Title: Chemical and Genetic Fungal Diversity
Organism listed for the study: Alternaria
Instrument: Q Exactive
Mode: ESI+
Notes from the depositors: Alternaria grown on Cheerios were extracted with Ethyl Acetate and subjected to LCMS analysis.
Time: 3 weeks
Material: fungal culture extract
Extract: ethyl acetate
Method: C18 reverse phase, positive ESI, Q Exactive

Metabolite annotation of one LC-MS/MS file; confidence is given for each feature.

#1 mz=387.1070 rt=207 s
Abundant, over 50%: [309.075 [C18H13O5+] 341.101 [C19H17O6+]]
Less abundant, 15 to 50%: [281.080 [C17H13O4+] 313.106 [C18H17O5+] 326.078 [C18H14O6+•] 369.096 [C20H17O7+]]
Low abundance, up to 15%: [151.039 [C8H7O3+] 231.014 [C8H7O8+] 310.079 342.104]
-> Ion C20H19O8+, likely [M+H]+ of C20H18O8; structure open.

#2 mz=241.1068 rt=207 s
Abundant, over 50%: [125.060 [C7H9O2+] 153.054 [C8H9O3+] 195.101 [C11H15O3+] 223.096 [C12H15O4+]]
Less abundant, 15 to 50%: [99.044 [C5H7O2+] 199.116]
Low abundance, up to 15%: [150.091 196.105 224.100 241.106 [C12H17O5+ (precursor)]]
-> Ion C12H17O5+, likely [M+H]+ of C12H16O5; structure open.

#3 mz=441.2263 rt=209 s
Abundant, over 50%: [441.227 [C26H33O6+ (precursor)]]
Less abundant, 15 to 50%: [79.054 [C6H7+] 93.070 [C7H9+] 143.085 [C11H11+] 145.101 [C11H13+] 169.101 [C13H13+] 171.117 [C13H15+] 183.117 [C14H15+] 195.117 [C15H15+] 209.132 [C16H17+]]
-> Ion formula probably C26H33O6+.

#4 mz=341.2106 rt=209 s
Abundant, over 50%: [227.179 [C17H23+] 341.210 [C22H29O3+ (precursor)]]
Less abundant, 15 to 50%: [81.070 [C6H9+] 91.054 [C7H7+] 145.101 [C11H13+] 147.117 [C11H15+] 157.101 [C12H13+] 183.117 [C14H15+] 185.132 [C14H17+] 225.163 [C17H21+]]
-> Composition C22H29O3+; not identified further.

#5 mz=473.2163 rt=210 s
Abundant, over 50%: [197.132 [C15H17+] 309.185 [C21H25O2+] 321.148 [C21H21O3+] 337.180 [C22H25O3+] 419.185 [C26H27O5+] 437.195 [C26H29O6+]]
Less abundant, 15 to 50%: [145.101 [C11H13+] 157.101 [C12H13+] 183.117 [C14H15+] 195.117 [C15H15+]]
-> Ion formula probably C26H33O8+.

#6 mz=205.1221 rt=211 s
Abundant, over 50%: [205.121 [C13H17O2+ (precursor)]]
Less abundant, 15 to 50%: [71.049 [C4H7O+] 97.065 [C6H9O+] 121.065 [C8H9O+] 145.101 [C11H13+] 159.117 [C12H15+] 178.120 187.112 [C13H15O+]]
Low abundance, up to 15%: [93.070 [C7H9+] 131.085 [C10H11+]]
-> Composition C13H17O2+; not identified further.

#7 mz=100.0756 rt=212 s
Abundant, over 50%: [100.075 [C5H10NO+ (precursor)]]
Less abundant, 15 to 50%: [55.054 [C4H7+] 57.070 [C4H9+] 83.049 [C5H7O+]]
Low abundance, up to 15%: [58.029 [C2H4NO+] 58.073 69.033 [C4H5O+] 72.081 [C4H10N+] 82.065 84.052]
-> Composition C5H10NO+; not identified further.

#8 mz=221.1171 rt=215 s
Abundant, over 50%: [121.101 [C9H13+]]
Less abundant, 15 to 50%: [93.070 [C7H9+] 157.101 [C12H13+] 162.091]
Low abundance, up to 15%: [79.054 [C6H7+] 101.023 [C4H5O3+] 105.070 [C8H9+] 175.111 [C12H15O+] 203.106 [C13H15O2+] 204.101]
-> Composition C13H17O3+; not identified further.

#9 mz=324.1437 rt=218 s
Abundant, over 50%: [207.065 [C11H11O4+] 306.133 [C16H20NO5+]]
Less abundant, 15 to 50%: [262.107 [C14H16NO4+] 324.143 [C16H22NO6+ (precursor)]]
Low abundance, up to 15%: [82.065 [C5H8N+] 208.068 250.107 [C13H16NO4+] 276.995 278.138 [C15H20NO4+] 307.139]
-> Ion C16H22NO6+, likely [M+H]+ of C16H21NO6; structure open.

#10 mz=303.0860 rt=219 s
Abundant, over 50%: [219.065 [C12H11O4+] 303.085 [C16H15O6+ (precursor)]]
Less abundant, 15 to 50%: [55.018 [C3H3O+] 113.060 [C6H9O2+]]
Low abundance, up to 15%: [86.096 231.065 [C13H11O4+] 247.059 [C13H11O5+] 257.080 [C15H13O4+] 275.091 [C15H15O5+] 289.034]
-> Formula C16H14O6 ([M+H]+), rings plus double bonds: 10. No structure assigned.

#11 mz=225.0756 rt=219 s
Abundant, over 50%: [207.065 [C11H11O4+] 225.075 [C11H13O5+ (precursor)]]
Less abundant, 15 to 50%: [163.072]
Low abundance, up to 15%: [121.065 166.062 179.070 [C10H11O3+] 181.086 [C10H13O3+] 184.096 192.041 208.068]
-> Composition C11H13O5+; not identified further.

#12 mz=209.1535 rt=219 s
Abundant, over 50%: [81.070 [C6H9+]]
Low abundance, up to 15%: [71.049 [C4H7O+] 79.054 [C6H7+] 93.070 [C7H9+] 95.085 [C7H11+] 97.065 [C6H9O+] 99.080 [C6H11O+] 107.085 [C8H11+] 191.143 [C13H19O+] 209.153 [C13H21O2+ (precursor)]]
-> Composition C13H21O2+; not identified further.

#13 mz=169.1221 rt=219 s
Abundant, over 50%: [109.101 [C8H13+] 133.101 [C10H13+] 151.111 [C10H15O+]]
Less abundant, 15 to 50%: [81.070 [C6H9+] 105.070 [C8H9+] 107.085 [C8H11+] 123.117 [C9H15+]]
Low abundance, up to 15%: [91.054 [C7H7+] 95.085 [C7H11+] 169.122 [C10H17O2+ (precursor)]]
-> Ion C10H17O2+, likely [M+H]+ of C10H16O2; structure open. Class: Lactones.

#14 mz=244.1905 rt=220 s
Abundant, over 50%: [71.049 [C4H7O+] 81.070 [C6H9+] 209.153 [C13H21O2+]]
Less abundant, 15 to 50%: [97.065 [C6H9O+] 99.080 [C6H11O+]]
Low abundance, up to 15%: [79.054 [C6H7+] 95.085 [C7H11+] 105.070 [C8H9+] 107.085 [C8H11+] 127.075 [C7H11O2+]]
-> Ion C13H26NO3+, likely [M+NH4]+ of C13H22O3; structure open.

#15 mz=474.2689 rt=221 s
Abundant, over 50%: [260.149 [C12H22NO5+] 474.270 [C23H40NO9+ (precursor)]]
Less abundant, 15 to 50%: [123.117 [C9H15+]]
Low abundance, up to 15%: [81.070 [C6H9+] 115.039 [C5H7O3+] 146.117 [C7H16NO2+] 159.065 [C7H11O4+] 220.118 [C9H18NO5+] 261.152 286.164 [C14H24NO5+]]
-> Ion C23H40NO9+, likely [M+H]+ of C23H39NO9; structure open. Class: Carboxylic acids and derivatives.
Possible structures for C23H39NO9 [M+H]+ (probability): COC(=O)CCC(=O)OCCOCCN1C(C)(C)CC(OC(=O)CCC(=O)OC)CC1(C)C (in silico): 0.22 | none of these: 0.78

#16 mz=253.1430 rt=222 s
Abundant, over 50%: [99.080 [C6H11O+] 127.075 [C7H11O2+]]
Less abundant, 15 to 50%: [253.140 [C14H21O4+ (precursor)]]
Low abundance, up to 15%: [57.034 [C3H5O+] 93.070 181.086 212.128 217.122 [C14H17O2+] 235.132 [C14H19O3+] 235.169]
-> Composition C14H21O4+; not identified further.

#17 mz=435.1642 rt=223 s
Abundant, over 50%: [185.044 [C8H9O5+] 301.106 [C17H17O5+] 435.164 [C22H27O9+ (precursor)]]
Less abundant, 15 to 50%: [167.070 [C9H11O3+] 181.049 [C9H9O4+] 205.122 [C13H17O2+] 233.081 [C13H13O4+]]
Low abundance, up to 15%: [187.111 [C13H15O+] 233.116 [C14H17O3+] 417.153 [C22H25O8+]]
-> Ion C22H27O9+, likely [M+H]+ of C22H26O9; structure open.

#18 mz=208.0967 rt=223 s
Abundant, over 50%: [101.060 [C5H9O2+] 108.044 [C6H6NO+] 180.102 [C10H14NO2+]]
Less abundant, 15 to 50%: [55.054 [C4H7+] 80.049 [C5H6N+] 120.081 [C8H10N+] 122.060 [C7H8NO+] 150.091 [C9H12NO+] 162.091 [C10H12NO+] 208.096 [C11H14NO3+ (precursor)]]
-> Composition C11H14NO3+; not identified further.

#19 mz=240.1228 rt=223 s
Abundant, over 50%: [198.112 [C10H16NO3+]]
Less abundant, 15 to 50%: [115.075 [C6H11O2+] 180.102 [C10H14NO2+] 194.117 [C11H16NO2+] 199.116 208.096 [C11H14NO3+]]
Low abundance, up to 15%: [108.044 [C6H6NO+] 122.060 [C7H8NO+] 153.091 [C9H13O2+] 162.091 [C10H12NO+]]
-> Ion C12H18NO4+, likely [M+H]+ of C12H17NO4; structure open.

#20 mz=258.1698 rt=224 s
Abundant, over 50%: [177.127 [C12H17O+] 223.133 [C13H19O3+]]
Less abundant, 15 to 50%: [93.070 [C7H9+] 121.065 [C8H9O+] 123.080 [C8H11O+] 163.073 258.170 [C13H24NO4+ (precursor)]]
Low abundance, up to 15%: [85.065 [C5H9O+] 100.112 159.117 [C12H15+]]
-> Ion C13H24NO4+, likely [M+NH4]+ of C13H20O4; structure open.

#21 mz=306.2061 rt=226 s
Abundant, over 50%: [288.195 [C18H26NO2+] 306.206 [C18H28NO3+ (precursor)]]
Less abundant, 15 to 50%: [261.039]
Low abundance, up to 15%: [112.076 [C6H10NO+] 113.060 [C6H9O2+] 136.039 [C7H6NO2+] 165.066 260.200 [C17H26NO+] 276.995 289.199]
-> Composition C18H28NO3+; not identified further.

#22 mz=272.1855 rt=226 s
Abundant, over 50%: [137.132 [C10H17+]]
Less abundant, 15 to 50%: [95.085 [C7H11+] 165.127 [C11H17O+] 254.175 [C14H24NO3+]]
Low abundance, up to 15%: [81.070 [C6H9+] 90.055 [C3H8NO2+] 109.101 [C8H13+] 123.117 [C9H15+] 184.097 [C9H14NO3+] 272.185 [C14H26NO4+ (precursor)]]
-> Composition C14H26NO4+; not identified further.

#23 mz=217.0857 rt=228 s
Abundant, over 50%: [143.085 [C11H11+] 171.080 [C12H11O+] 199.075 [C13H11O2+] 217.085 [C13H13O3+ (precursor)]]
Less abundant, 15 to 50%: [69.033 [C4H5O+] 117.070 [C9H9+] 128.062 [C10H8+•] 145.065 [C10H9O+] 145.101 [C11H13+] 173.096 [C12H13O+]]
-> Composition C13H13O3+; not identified further.

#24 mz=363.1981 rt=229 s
Abundant, over 50%: [163.072 [C6H7N6+] 177.088 [C7H9N6+] 207.099]
Less abundant, 15 to 50%: [225.109 239.125 269.135 [C10H17N6O3+]]
Low abundance, up to 15%: [208.102 283.151 [C11H19N6O3+] 287.146 [C10H19N6O4+] 301.162]
-> Ion C13H27N6O6+, likely [M+H]+ of C13H26N6O6; structure open. Class: Organonitrogen compounds.
Possible structures for C13H26N6O6 [M+H]+ (probability): COCN(CO)c1nc(N(CO)COC)nc(N(COC)COC)n1: 0.46 | COCN(COC)c1nc(N(CO)CO)nc(N(COC)COC)n1: 0.23 | none of these: 0.31

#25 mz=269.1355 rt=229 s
Abundant, over 50%: [163.072 [C8H12NaO2+] 177.088 [C9H14NaO2+]]
Less abundant, 15 to 50%: [207.098 [C10H16NaO3+]]
Low abundance, up to 15%: [164.077 178.092 209.080]
-> Composition C12H22NaO5+; not identified further. This ion alone may not settle the call.

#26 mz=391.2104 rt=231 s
Abundant, over 50%: [153.054 [C8H9O3+] 391.211 [C22H31O6+ (precursor)]]
Less abundant, 15 to 50%: [125.059 [C7H9O2+] 149.023 [C8H5O3+] 257.117 [C16H17O3+] 257.153 [C17H21O2+]]
Low abundance, up to 15%: [99.044 [C5H7O2+] 203.106 [C13H15O2+] 203.143 [C14H19O+] 373.163]
-> Composition C22H31O6+; not identified further.

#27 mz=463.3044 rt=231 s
Abundant, over 50%: [85.065 [C5H9O+] 113.059 [C6H9O2+] 285.184 [C19H25O2+] 297.221 [C21H29O+] 445.294 [C27H41O5+] 463.305 [C27H43O6+ (precursor)]]
Less abundant, 15 to 50%: [267.174 279.210 303.195 [C19H27O3+] 409.273 [C27H37O3+]]
-> Composition C27H43O6+; not identified further. Class: Steroids and steroid derivatives.

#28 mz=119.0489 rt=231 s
Abundant, over 50%: [91.054 [C7H7+] 119.049 [C8H7O+ (precursor)]]
Less abundant, 15 to 50%: [92.049]
Low abundance, up to 15%: [60.045 65.039 [C5H5+] 72.081 92.057 95.049 117.070]
-> Composition C8H7O+; not identified further. May be an in-source fragment.

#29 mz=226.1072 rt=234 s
Abundant, over 50%: [180.102 [C10H14NO2+]]
Less abundant, 15 to 50%: [101.060 [C5H9O2+] 108.044 [C6H6NO+] 150.091 [C9H12NO+] 163.072 184.096 [C9H14NO3+] 207.065 208.096 [C11H14NO3+]]
Low abundance, up to 15%: [80.049 [C5H6N+] 122.060 [C7H8NO+]]
-> Ion C11H16NO4+, likely [M+H]+ of C11H15NO4; structure open.
Possible structures for C11H15NO4 [M+H]+ (probability): 5-[2-formyl-5-(hydroxymethyl)pyrrol-1-yl]pentanoic acid, O=Cc1ccc(CO)n1CCCCC(=O)O (in silico): 0.11 | none of these: 0.89

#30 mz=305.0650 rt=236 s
Abundant, over 50%: [277.070 [C14H13O6+]]
Less abundant, 15 to 50%: [113.059]
Low abundance, up to 15%: [217.049 [C12H9O4+] 231.028 245.044 [C13H9O5+] 247.060 [C13H11O5+] 274.998 277.094 278.073 305.063 [C15H13O7+ (precursor)]]
-> Composition C15H13O7+; not identified further.
Possible structures for C15H14O8 [M+H-H2O]+ (probability): COC1=C(C(C)O)C(=O)c2c(O)c(OC)c3c(c2C1=O)OCO3: 0.08 | COC1=C(C(C)O)C(=O)c2c3c(c(OC)c(O)c2C1=O)OCO3: 0.04 | none of these: 0.88
